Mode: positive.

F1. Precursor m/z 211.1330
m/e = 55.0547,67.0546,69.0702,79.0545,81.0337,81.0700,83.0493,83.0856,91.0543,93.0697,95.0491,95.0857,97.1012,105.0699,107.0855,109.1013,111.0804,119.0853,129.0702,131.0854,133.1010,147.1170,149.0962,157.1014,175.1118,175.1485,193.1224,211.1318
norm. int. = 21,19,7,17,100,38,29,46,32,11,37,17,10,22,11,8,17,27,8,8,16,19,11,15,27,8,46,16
ion = C4H7+,C5H7+,C5H9+,C6H7+,C5H5O+,C6H9+,C5H7O+,C6H11+,C7H7+,C7H9+,C6H7O+,C7H11+,C7H13+,C8H9+,C8H11+,C8H13+,C7H11O+,C9H11+ loss of C3H8O3,C10H9+ loss of C2H10O3,C10H11+ loss of C2H8O3,C10H13+ loss of C2H6O3,C11H15+ loss of CH2O2 + H2O,C10H13O+ loss of C2H6O2,C12H13+ loss of 3 H2O,-,-,-,precursor
Call: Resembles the [M+H-H2O]+ spectrum of Dodecanedioic acid (O=C(O)CCCCCCCCCCC(=O)O, m/z 213.1485); the precursor differs by -H2. That gives C12H19O3+. The link is tentative. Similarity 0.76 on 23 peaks. Observed at 281 s.

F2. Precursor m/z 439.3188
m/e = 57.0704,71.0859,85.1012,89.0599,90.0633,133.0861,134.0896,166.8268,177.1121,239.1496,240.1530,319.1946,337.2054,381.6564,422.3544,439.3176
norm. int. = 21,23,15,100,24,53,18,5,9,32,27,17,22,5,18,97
ion = C4H9+,C5H11+,C6H13+,-,-,-,-,-,-,-,-,-,-,-,-,precursor
Call: Composition C27H44NaO3+; not identified further. Another ion of the same compound would help confirm this. Observed at 447 s.

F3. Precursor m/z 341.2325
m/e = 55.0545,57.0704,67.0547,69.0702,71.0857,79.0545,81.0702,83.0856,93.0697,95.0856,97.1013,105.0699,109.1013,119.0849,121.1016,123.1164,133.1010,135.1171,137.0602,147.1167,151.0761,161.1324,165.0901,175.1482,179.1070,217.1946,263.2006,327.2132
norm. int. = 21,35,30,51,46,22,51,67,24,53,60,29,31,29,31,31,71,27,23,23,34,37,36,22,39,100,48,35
ion = C4H7+,C4H9+,C5H7+,C5H9+,C5H11+,C6H7+,C6H9+,C6H11+,C7H9+,C7H11+,C7H13+,C8H9+,C8H13+,C9H11+,C9H13+,C9H15+,C10H13+,C10H15+,C8H9O2+,C11H15+,C9H11O2+,C12H17+,C10H13O2+,C13H19+,C11H15O2+,C16H25+,C17H27O2+ loss of C2H6O3,-
Call: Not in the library, but it fragments like Nephrosteranic acid (CCCCCCCCCCCC1OC(=O)C(C)C1C(=O)O) offset by +42.0106 = +C2H2O. That gives C19H32O5 ([M+H]+). Treat the relationship as a lead only. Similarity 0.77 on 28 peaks. Observed at 410 s.

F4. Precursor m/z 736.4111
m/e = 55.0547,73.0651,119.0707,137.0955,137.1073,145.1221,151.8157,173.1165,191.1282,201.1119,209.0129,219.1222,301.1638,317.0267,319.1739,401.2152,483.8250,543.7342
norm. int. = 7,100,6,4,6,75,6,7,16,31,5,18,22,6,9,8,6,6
ion = C4H7+,C4H9O+,C5H11O3+,C9H13O+,-,C8H17O2+,-,C9H17O3+,C9H19O4+,C10H17O4+,-,C10H19O5+,C15H25O6+,-,-,-,-,-
Call: C35H62NO15+; most likely C35H58O15 as [M+NH4]+. No structure assigned. Likely class: Carboxylic acids and derivatives. Observed at 468 s.
Chance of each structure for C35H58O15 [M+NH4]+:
CC(C)C(O)C(=O)OC(C(=O)OC(C(=O)OC(C(=O)OC(C(=O)OC(C(=O)OC(C(=O)O)C(C)C)C(C)C)C(C)C)C(C)C)C(C)C)C(C)C (in silico): 0.22
not listed: 0.78

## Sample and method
MS platform: Q Exactive
Study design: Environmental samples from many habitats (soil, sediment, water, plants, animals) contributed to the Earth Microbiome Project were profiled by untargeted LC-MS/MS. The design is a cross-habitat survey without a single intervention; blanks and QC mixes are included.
Run type: pooled QC
Method: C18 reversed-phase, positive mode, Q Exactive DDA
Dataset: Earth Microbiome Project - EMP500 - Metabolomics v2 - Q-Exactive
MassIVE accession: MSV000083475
